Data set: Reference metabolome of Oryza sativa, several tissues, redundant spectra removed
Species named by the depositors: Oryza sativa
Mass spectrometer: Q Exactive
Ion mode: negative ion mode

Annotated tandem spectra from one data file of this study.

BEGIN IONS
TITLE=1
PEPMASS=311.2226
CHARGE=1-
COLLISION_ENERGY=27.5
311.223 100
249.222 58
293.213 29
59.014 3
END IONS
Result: Ion formula C18H31O4-; adduct and structure open. Likely class: Fatty Acyls. (p = 1.00).
Peak formulas, by exact mass: 59.014 = C2H3O2- | 249.222 = C17H29O- loss of CH2O3 | 293.213 = C18H29O3- loss of H2O | 311.223 = C18H31O4- precursor

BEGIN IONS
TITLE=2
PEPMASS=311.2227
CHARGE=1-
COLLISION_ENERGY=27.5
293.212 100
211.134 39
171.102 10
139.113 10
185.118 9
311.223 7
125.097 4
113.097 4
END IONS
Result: Ion formula C18H31O4-; adduct and structure open. Likely class: Fatty Acyls. (p = 1.00).
Peak formulas, by exact mass: 139.113 = C9H15O- loss of C9H16O3 | 171.102 = C9H15O3- loss of C9H16O | 185.118 = C10H17O3- loss of C8H14O | 211.134 = C12H19O3- loss of C6H12O | 293.212 = C18H29O3- loss of H2O | 311.223 = C18H31O4- precursor

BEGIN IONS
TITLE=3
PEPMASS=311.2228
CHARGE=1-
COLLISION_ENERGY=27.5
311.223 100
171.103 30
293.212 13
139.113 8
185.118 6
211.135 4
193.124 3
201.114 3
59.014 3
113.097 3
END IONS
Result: Ion formula C18H31O4-; adduct and structure open. Likely class: Fatty Acyls. (p = 1.00).
Peak formulas, by exact mass: 59.014 = C2H3O2- | 113.097 = C7H13O- loss of C11H18O3 | 139.113 = C9H15O- loss of C9H16O3 | 171.103 = C9H15O3- loss of C9H16O | 185.118 = C10H17O3- loss of C8H14O | 193.124 = C12H17O2- loss of C6H14O2 | 201.114 = C10H17O4- loss of C8H14 | 211.135 = C12H19O3- loss of C6H12O | 293.212 = C18H29O3- loss of H2O | 311.223 = C18H31O4- precursor

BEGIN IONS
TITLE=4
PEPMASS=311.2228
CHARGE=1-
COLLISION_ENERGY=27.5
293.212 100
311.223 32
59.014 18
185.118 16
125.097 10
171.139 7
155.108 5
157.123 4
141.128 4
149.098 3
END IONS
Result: Ion formula C18H31O4-; adduct and structure open. Likely class: Fatty Acyls. (p = 1.00).
Peak formulas, by exact mass: 59.014 = C2H3O2- | 125.097 = C8H13O- loss of C10H18O3 | 155.108 = C9H15O2- loss of C9H16O2 | 157.123 = C9H17O2- loss of C9H14O2 | 171.139 = C10H19O2- loss of C8H12O2 | 185.118 = C10H17O3- loss of C8H14O | 293.212 = C18H29O3- loss of H2O | 311.223 = C18H31O4- precursor

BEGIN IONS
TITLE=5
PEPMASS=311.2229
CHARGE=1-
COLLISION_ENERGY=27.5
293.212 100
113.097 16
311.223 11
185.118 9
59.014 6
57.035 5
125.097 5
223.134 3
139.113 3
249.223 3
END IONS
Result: Ion formula C18H31O4-; adduct and structure open. Likely class: Fatty Acyls. (p = 1.00).
Peak formulas, by exact mass: 57.035 = C3H5O- | 59.014 = C2H3O2- | 113.097 = C7H13O- loss of C11H18O3 | 125.097 = C8H13O- loss of C10H18O3 | 185.118 = C10H17O3- loss of C8H14O | 293.212 = C18H29O3- loss of H2O | 311.223 = C18H31O4- precursor

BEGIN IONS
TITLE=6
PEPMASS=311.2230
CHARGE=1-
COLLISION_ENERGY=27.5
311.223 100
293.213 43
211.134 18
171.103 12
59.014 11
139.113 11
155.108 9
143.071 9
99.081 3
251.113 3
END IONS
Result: Ion formula C18H31O4-; adduct and structure open. Likely class: Fatty Acyls. (p = 1.00).
Peak formulas, by exact mass: 59.014 = C2H3O2- | 99.081 = C6H11O- | 139.113 = C9H15O- loss of C9H16O3 | 143.071 = C7H11O3- loss of C11H20O | 155.108 = C9H15O2- loss of C9H16O2 | 171.103 = C9H15O3- loss of C9H16O | 211.134 = C12H19O3- loss of C6H12O | 293.213 = C18H29O3- loss of H2O | 311.223 = C18H31O4- precursor

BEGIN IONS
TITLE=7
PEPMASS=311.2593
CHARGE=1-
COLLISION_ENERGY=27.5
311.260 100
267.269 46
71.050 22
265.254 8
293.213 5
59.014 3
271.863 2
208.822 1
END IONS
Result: Ion formula C19H35O3-; adduct and structure open. (p = 0.98).
Peak formulas, by exact mass: 59.014 = C2H3O2- | 71.050 = C4H7O- | 265.254 = C18H33O- loss of CH2O2 | 267.269 = C18H35O- loss of CO2 | 311.260 = C19H35O3- precursor

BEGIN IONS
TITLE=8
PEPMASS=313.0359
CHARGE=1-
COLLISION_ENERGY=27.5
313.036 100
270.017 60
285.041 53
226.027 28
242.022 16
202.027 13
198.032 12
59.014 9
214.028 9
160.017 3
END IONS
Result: Ion C16H9O7-, likely [M-H]- of C16H10O7; structure open. (p = 0.99).
Peak formulas, by exact mass: 202.027 = C11H6O4-• | 285.041 = C15H9O6- loss of CO | 313.036 = C16H9O7- precursor

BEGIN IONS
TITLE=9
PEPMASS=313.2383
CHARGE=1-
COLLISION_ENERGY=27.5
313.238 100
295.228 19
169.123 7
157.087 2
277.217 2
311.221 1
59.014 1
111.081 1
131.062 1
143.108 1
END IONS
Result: Ion formula C18H33O4-; adduct and structure open. Likely class: Fatty Acyls. (p = 1.00).
Peak formulas, by exact mass: 157.087 = C8H13O3- loss of C10H20O | 169.123 = C10H17O2- loss of C8H16O2 | 277.217 = C18H29O2- loss of 2 H2O | 295.228 = C18H31O3- loss of H2O | 313.238 = C18H33O4- precursor

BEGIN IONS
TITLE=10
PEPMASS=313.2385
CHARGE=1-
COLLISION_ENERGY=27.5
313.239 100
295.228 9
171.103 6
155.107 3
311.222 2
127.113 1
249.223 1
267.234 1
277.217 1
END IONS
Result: Ion formula C18H33O4-; adduct and structure open. Likely class: Fatty Acyls. (p = 1.00).
Peak formulas, by exact mass: 127.113 = C8H15O- loss of C10H18O3 | 155.107 = C9H15O2- loss of C9H18O2 | 171.103 = C9H15O3- loss of C9H18O | 249.223 = C17H29O- loss of CH2O2 + H2O | 267.234 = C17H31O2- loss of CH2O2 | 277.217 = C18H29O2- loss of 2 H2O | 295.228 = C18H31O3- loss of H2O | 313.239 = C18H33O4- precursor

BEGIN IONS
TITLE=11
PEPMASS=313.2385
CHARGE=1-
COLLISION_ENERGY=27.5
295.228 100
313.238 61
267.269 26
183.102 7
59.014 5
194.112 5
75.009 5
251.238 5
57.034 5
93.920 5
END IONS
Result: Ion formula C18H33O4-; adduct and structure open. Likely class: Fatty Acyls. (p = 1.00).
Peak formulas, by exact mass: 57.034 = C3H5O- | 59.014 = C2H3O2- | 75.009 = C2H3O3- | 183.102 = C10H15O3- loss of C8H18O | 251.238 = C17H31O- loss of CH2O3 | 295.228 = C18H31O3- loss of H2O | 313.238 = C18H33O4- precursor

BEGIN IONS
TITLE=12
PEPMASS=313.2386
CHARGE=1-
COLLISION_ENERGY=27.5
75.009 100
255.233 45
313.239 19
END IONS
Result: Ion formula C18H33O4-; adduct and structure open. (p = 0.96).
Peak formulas, by exact mass: 75.009 = C2H3O3- | 255.233 = C16H31O2- loss of C2H2O2 | 313.239 = C18H33O4- precursor

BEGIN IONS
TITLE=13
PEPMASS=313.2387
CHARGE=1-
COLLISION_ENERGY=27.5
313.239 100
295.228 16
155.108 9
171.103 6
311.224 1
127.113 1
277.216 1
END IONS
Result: Ion formula C18H33O4-; adduct and structure open. Likely class: Fatty Acyls. (p = 1.00).
Peak formulas, by exact mass: 127.113 = C8H15O- loss of C10H18O3 | 155.108 = C9H15O2- loss of C9H18O2 | 171.103 = C9H15O3- loss of C9H18O | 277.216 = C18H29O2- loss of 2 H2O | 295.228 = C18H31O3- loss of H2O | 313.239 = C18H33O4- precursor

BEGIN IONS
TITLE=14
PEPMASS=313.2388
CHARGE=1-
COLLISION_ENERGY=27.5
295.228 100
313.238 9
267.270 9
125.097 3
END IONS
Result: Ion formula C18H33O4-; adduct and structure open. (p = 0.97).
Peak formulas, by exact mass: 295.228 = C18H31O3- loss of H2O | 313.238 = C18H33O4- precursor

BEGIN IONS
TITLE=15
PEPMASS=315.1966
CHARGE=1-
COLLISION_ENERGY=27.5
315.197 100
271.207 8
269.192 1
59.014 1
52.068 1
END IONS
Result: Ion formula C20H27O3-; adduct and structure open. (p = 1.00).
Peak formulas, by exact mass: 59.014 = C2H3O2- | 269.192 = C19H25O- loss of CH2O2 | 271.207 = C19H27O- loss of CO2 | 315.197 = C20H27O3- precursor

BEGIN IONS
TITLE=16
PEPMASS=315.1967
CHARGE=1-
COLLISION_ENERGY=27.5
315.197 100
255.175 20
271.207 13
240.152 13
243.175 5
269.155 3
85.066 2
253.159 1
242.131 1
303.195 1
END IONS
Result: Ion formula C20H27O3-; adduct and structure open. (p = 1.00).
Peak formulas, by exact mass: 85.066 = C5H9O- | 240.152 = C17H20O-• | 243.175 = C17H23O- loss of C3H4O2 | 253.159 = C18H21O- loss of C2H6O2 | 255.175 = C18H23O- loss of C2H4O2 | 269.155 = C18H21O2- loss of C2H6O | 271.207 = C19H27O- loss of CO2 | 315.197 = C20H27O3- precursor

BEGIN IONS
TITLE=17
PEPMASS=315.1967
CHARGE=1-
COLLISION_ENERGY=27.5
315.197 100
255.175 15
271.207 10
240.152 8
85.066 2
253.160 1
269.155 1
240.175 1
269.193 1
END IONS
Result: Ion formula C20H27O3-; adduct and structure open. (p = 1.00).
Peak formulas, by exact mass: 85.066 = C5H9O- | 240.152 = C17H20O-• | 253.160 = C18H21O- loss of C2H6O2 | 255.175 = C18H23O- loss of C2H4O2 | 269.155 = C18H21O2- loss of C2H6O | 271.207 = C19H27O- loss of CO2 | 315.197 = C20H27O3- precursor

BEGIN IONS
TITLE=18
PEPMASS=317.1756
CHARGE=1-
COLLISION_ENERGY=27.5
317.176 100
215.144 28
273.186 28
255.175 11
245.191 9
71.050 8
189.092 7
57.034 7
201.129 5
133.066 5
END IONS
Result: Ion C19H25O4-, likely [M-H]- of C19H26O4; structure open. (p = 0.99).
Peak formulas, by exact mass: 57.034 = C3H5O- | 71.050 = C4H7O- | 133.066 = C9H9O- loss of C10H16O3 | 189.092 = C12H13O2- loss of C7H12O2 | 201.129 = C14H17O- loss of C5H8O3 | 215.144 = C15H19O- loss of C4H6O3 | 245.191 = C17H25O- loss of C2O3 | 255.175 = C18H23O- loss of CH2O3 | 273.186 = C18H25O2- loss of CO2 | 317.176 = C19H25O4- precursor

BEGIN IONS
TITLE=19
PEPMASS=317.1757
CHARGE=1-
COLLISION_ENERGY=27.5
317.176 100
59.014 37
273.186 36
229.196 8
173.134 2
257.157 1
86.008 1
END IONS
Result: Ion C19H25O4-, likely [M-H]- of C19H26O4; structure open. (p = 0.89).
Peak formulas, by exact mass: 59.014 = C2H3O2- | 173.134 = C13H17- loss of C6H8O4 | 229.196 = C17H25- loss of C2O4 | 273.186 = C18H25O2- loss of CO2 | 317.176 = C19H25O4- precursor

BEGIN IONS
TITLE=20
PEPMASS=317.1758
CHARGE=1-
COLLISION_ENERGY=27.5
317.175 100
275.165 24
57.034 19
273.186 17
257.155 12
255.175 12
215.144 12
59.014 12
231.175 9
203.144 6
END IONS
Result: Ion formula C19H25O4-; adduct and structure open. (p = 1.00).
Peak formulas, by exact mass: 57.034 = C3H5O- | 59.014 = C2H3O2- | 203.144 = C14H19O- loss of C5H6O3 | 215.144 = C15H19O- loss of C4H6O3 | 231.175 = C16H23O- loss of C3H2O3 | 255.175 = C18H23O- loss of CH2O3 | 257.155 = C17H21O2- loss of C2H4O2 | 273.186 = C18H25O2- loss of CO2 | 275.165 = C17H23O3- loss of C2H2O | 317.175 = C19H25O4- precursor

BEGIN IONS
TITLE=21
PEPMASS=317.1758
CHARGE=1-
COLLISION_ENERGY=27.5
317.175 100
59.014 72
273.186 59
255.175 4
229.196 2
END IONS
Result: Ion C19H25O4-, likely [M-H]- of C19H26O4; structure open. (p = 0.89).
Peak formulas, by exact mass: 59.014 = C2H3O2- | 255.175 = C18H23O- loss of CH2O3 | 273.186 = C18H25O2- loss of CO2 | 317.175 = C19H25O4- precursor

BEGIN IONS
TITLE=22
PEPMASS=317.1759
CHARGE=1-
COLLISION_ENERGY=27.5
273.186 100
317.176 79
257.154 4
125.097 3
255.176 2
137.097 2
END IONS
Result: Ion C19H25O4-, likely [M-H]- of C19H26O4; structure open. (p = 0.88).
Peak formulas, by exact mass: 257.154 = C17H21O2- loss of C2H4O2 | 273.186 = C18H25O2- loss of CO2 | 317.176 = C19H25O4- precursor

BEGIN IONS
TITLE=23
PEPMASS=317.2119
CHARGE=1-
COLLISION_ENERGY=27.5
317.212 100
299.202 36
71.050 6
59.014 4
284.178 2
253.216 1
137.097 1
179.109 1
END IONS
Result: Ion formula C20H29O3-; adduct and structure open. (p = 1.00).
Peak formulas, by exact mass: 59.014 = C2H3O2- | 71.050 = C4H7O- | 299.202 = C20H27O2- loss of H2O | 317.212 = C20H29O3- precursor

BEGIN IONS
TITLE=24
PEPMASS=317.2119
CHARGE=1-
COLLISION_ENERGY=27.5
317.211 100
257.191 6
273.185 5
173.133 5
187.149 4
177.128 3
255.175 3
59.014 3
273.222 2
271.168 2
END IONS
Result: Ion formula C20H29O3-; adduct and structure open. (p = 1.00).
Peak formulas, by exact mass: 59.014 = C2H3O2- | 173.133 = C13H17- loss of C7H12O3 | 177.128 = C12H17O- loss of C8H12O2 | 187.149 = C14H19- loss of C6H10O3 | 255.175 = C18H23O- loss of C2H6O2 | 257.191 = C18H25O- loss of C2H4O2 | 273.185 = C18H25O2- loss of C2H4O | 273.222 = C19H29O- loss of CO2 | 317.211 = C20H29O3- precursor

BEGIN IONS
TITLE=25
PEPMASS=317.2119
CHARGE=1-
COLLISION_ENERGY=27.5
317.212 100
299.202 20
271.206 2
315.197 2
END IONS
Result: Ion formula C20H29O3-; adduct and structure open. (p = 1.00).
Peak formulas, by exact mass: 271.206 = C19H27O- loss of CH2O2 | 299.202 = C20H27O2- loss of H2O | 317.212 = C20H29O3- precursor

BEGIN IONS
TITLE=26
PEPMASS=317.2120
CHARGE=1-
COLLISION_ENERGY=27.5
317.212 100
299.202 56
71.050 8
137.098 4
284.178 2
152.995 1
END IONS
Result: Ion formula C20H29O3-; adduct and structure open. (p = 1.00).
Peak formulas, by exact mass: 71.050 = C4H7O- | 137.098 = C9H13O- loss of C11H16O2 | 299.202 = C20H27O2- loss of H2O | 317.212 = C20H29O3- precursor

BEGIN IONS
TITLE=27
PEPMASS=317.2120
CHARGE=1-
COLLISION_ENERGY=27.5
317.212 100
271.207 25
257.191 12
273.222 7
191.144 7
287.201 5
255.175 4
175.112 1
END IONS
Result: Ion formula C20H29O3-; adduct and structure open. (p = 1.00).
Peak formulas, by exact mass: 191.144 = C13H19O- loss of C7H10O2 | 255.175 = C18H23O- loss of C2H6O2 | 257.191 = C18H25O- loss of C2H4O2 | 271.207 = C19H27O- loss of CH2O2 | 273.222 = C19H29O- loss of CO2 | 287.201 = C19H27O2- loss of CH2O | 317.212 = C20H29O3- precursor

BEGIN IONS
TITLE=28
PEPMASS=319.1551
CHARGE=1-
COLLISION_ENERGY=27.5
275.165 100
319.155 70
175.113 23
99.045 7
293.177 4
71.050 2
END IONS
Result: Ion C18H23O5-, likely [M-H]- of C18H24O5; structure open. (p = 0.99).
Peak formulas, by exact mass: 99.045 = C5H7O2- | 175.113 = C12H15O- loss of C6H8O4 | 275.165 = C17H23O3- loss of CO2 | 319.155 = C18H23O5- precursor
Candidates for C18H24O5 [M-H]-, with the chance of each: a Zearalenol, CC1CCCC(O)CCCC=Cc2cc(O)cc(O)c2C(=O)O1 (33%) | Zearalanone, CC1CCCC(=O)CCCCCc2cc(O)cc(O)c2C(=O)O1 (11%) | something else (56%)

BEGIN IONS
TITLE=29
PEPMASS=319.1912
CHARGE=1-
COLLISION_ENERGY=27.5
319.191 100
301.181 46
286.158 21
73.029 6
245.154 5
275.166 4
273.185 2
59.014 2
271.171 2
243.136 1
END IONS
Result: Ion formula C19H27O4-; adduct and structure open. (p = 1.00).
Peak formulas, by exact mass: 59.014 = C2H3O2- | 73.029 = C3H5O2- | 245.154 = C16H21O2- loss of C3H6O2 | 271.171 = C18H23O2- loss of CH4O2 | 273.185 = C18H25O2- loss of CH2O2 | 275.166 = C17H23O3- loss of C2H4O | 286.158 = C18H22O3-• | 301.181 = C19H25O3- loss of H2O | 319.191 = C19H27O4- precursor

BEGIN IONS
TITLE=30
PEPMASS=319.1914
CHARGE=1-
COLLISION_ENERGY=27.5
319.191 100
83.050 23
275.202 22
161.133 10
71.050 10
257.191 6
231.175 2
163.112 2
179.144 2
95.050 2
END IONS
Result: Ion formula C19H27O4-; adduct and structure open. (p = 1.00).
Peak formulas, by exact mass: 71.050 = C4H7O- | 83.050 = C5H7O- | 95.050 = C6H7O- | 161.133 = C12H17- loss of C7H10O4 | 163.112 = C11H15O- loss of C8H12O3 | 179.144 = C12H19O- loss of C7H8O3 | 231.175 = C16H23O- loss of C3H4O3 | 257.191 = C18H25O- loss of CH2O3 | 275.202 = C18H27O2- loss of CO2 | 319.191 = C19H27O4- precursor
